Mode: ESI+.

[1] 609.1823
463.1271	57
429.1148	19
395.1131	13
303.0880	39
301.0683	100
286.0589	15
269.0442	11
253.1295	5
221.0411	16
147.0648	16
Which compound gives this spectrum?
Ion formula C28H33O15+; adduct and structure open. Eluted at 3.1 min.
Peak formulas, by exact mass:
429.1148: C22H21O9+
395.1131: C22H19O7+
301.0683: C16H13O6+
269.0442: C15H9O5+
147.0648: C6H11O4+
Chance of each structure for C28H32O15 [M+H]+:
Cc1cc(-c2oc3cc(O)cc(O)c3c(=O)c2OC2OC(COC3OC(C)C(O)C(O)C3O)C(O)C(O)C2O)ccc1O, p=0.09
Cc1cc(O)c2c(=O)c(OC3OC(COC4OC(C)C(O)C(O)C4O)C(O)C(O)C3O)c(-c3ccc(O)c(O)c3)oc2c1, p=0.07
Cc1ccc(-c2oc3cc(O)cc(O)c3c(=O)c2OC2OC(COC3OC(C)C(O)C(O)C3O)C(O)C(O)C2O)cc1O, p=0.07
Cc1cc(-c2oc3cc(O)cc(O)c3c(=O)c2OC2OC(CO)C(O)C(O)C2OC2OC(C)C(O)C(O)C2O)ccc1O, p=0.04
COc1ccc(-c2cc(=O)c3c(O)cc(O)c(OC4OC(CO)C(O)C(OC5OC(C)C(O)C(O)C5O)C4O)c3o2)cc1, p=0.04
something else, p=0.69

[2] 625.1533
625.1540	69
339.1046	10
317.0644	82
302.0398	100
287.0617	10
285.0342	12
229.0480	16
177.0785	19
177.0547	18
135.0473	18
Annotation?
Ion formula C31H29O14+; adduct and structure open. Eluted at 3.5 min.
Peak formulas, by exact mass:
625.1540: precursor
317.0644: C16H13O7+
302.0398: C15H10O7+•
287.0617: C8H15O11+
229.0480: C13H9O4+
177.0547: C10H9O3+
Chance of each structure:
Petunidin 3-(6''-p-coumarylglucoside), COc1cc(-c2[o+]c3cc(O)cc(O)c3cc2OC2OC(COC(=O)C=Cc3ccc(O)cc3)C(O)C(O)C2O)cc(O)c1O as [M]+, p=0.11
COc1c(OC2OC(COC(=O)C=Cc3ccc(O)cc3)C(O)C(O)C2O)cc2oc(-c3ccc(O)c(O)c3)cc(=O)c2c1O as [M+H]+ (in silico), p=0.03
something else, p=0.86

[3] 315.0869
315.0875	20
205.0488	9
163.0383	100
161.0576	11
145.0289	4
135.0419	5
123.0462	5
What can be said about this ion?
Ion formula C17H15O6+; adduct and structure open. May be an in-source fragment. Eluted at 3.8 min.
Peak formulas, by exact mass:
315.0875: precursor
205.0488: C11H9O4+
163.0383: C9H7O3+
145.0289: C9H5O2+

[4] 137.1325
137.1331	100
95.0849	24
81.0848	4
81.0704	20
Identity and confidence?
Ion formula C10H17+; adduct and structure open. Eluted at 4.4 min.
Peak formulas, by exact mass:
137.1331: precursor
95.0849: C7H11+
81.0704: C6H9+

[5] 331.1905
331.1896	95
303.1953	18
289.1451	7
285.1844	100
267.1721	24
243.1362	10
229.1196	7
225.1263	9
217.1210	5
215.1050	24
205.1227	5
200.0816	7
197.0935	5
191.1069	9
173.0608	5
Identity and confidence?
Neutral formula C20H26O4 ([M+H]+); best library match carnosol, SMILES CC(C)c1cc2c(c(O)c1O)C13CCCC(C)(C)C1CC2OC3=O. Eluted at 5.5 min.
Peak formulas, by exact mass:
331.1896: precursor
303.1953: C19H27O3+
285.1844: C19H25O2+
243.1362: C16H19O2+
225.1263: C16H17O+
217.1210: C14H17O2+
215.1050: C14H15O2+
205.1227: C13H17O2+
191.1069: C12H15O2+

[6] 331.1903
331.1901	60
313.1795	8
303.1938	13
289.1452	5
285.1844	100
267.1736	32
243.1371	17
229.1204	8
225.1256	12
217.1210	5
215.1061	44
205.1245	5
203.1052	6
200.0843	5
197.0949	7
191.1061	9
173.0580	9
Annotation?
C20H26O4, seen as [M+H]+. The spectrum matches carnosol, CC1(C)CCCC23C(=O)OC(CC12)c1cc(C(C)C)c(O)c(O)c13 (MSI level 2). Eluted at 5.6 min.
Peak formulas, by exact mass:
331.1901: precursor
313.1795: C20H25O3+
303.1938: C19H27O3+
285.1844: C19H25O2+
267.1736: C19H23O+
243.1371: C16H19O2+
225.1256: C16H17O+
217.1210: C14H17O2+
215.1061: C14H15O2+
203.1052: C13H15O2+
197.0949: C14H13O+
191.1061: C12H15O2+

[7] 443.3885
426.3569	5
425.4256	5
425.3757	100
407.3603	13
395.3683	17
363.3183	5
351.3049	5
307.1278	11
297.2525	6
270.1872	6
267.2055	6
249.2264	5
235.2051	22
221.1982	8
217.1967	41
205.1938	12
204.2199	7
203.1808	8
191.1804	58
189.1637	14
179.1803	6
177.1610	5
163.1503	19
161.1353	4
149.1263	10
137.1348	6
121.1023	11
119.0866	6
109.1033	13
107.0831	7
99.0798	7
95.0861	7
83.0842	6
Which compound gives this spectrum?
Ion formula C30H51O2+; adduct and structure open. Eluted at 7.4 min.
Peak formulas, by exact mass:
425.3757: C30H49O+
395.3683: C29H47+
235.2051: C16H27O+
205.1938: C15H25+
189.1637: C14H21+
99.0798: C6H11O+
95.0861: C7H11+
Chance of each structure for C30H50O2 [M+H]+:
Masticadienediol, CC(=CCCC(C)C1CCC2(C)C3=CCC4C(C)(C)C(O)CCC4(C)C3CCC12C)CO, p=0.05
CC1(CO)CCC2(C)CCC3(C)C(=CCC4C5(C)CCC(O)C(C)(C)C5CCC43C)C2C1, p=0.05
something else, p=0.90

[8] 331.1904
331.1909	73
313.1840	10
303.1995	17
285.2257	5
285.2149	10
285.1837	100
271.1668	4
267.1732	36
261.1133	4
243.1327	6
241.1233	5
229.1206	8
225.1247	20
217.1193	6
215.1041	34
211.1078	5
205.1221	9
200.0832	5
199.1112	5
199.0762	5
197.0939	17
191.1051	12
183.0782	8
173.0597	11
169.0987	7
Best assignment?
Putatively carnosol (C20H26O4, [M+H]+): CC(C)c1cc2c(c(O)c1O)C13CCCC(C)(C)C1CC2OC3=O. Eluted at 8.1 min.
Peak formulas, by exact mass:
331.1909: precursor
285.1837: C19H25O2+
267.1732: C19H23O+
229.1206: C15H17O2+
205.1221: C13H17O2+
199.1112: C14H15O+
191.1051: C12H15O2+
173.0597: C11H9O2+

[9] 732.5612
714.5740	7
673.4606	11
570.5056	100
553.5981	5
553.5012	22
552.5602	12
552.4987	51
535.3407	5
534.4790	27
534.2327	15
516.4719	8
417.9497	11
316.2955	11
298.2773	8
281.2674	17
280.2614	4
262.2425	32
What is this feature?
C40H78NO10+; most likely C40H77NO10 as [M+H]+. No structure assigned. Eluted at 8.2 min.
Peak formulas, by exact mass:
570.5056: C34H68NO5+
552.4987: C34H66NO4+
534.4790: C38H62O+•
280.2614: C18H34NO+

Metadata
Sample origin: Rosmarinus officinalis
MS platform: Maxis II qTOF
This injection: material: stem; setting: plant zone 1; method: Maxis II qTOF
Data set: Rosmarinus officinalis - Rosemary plant - 3D molecular cartography
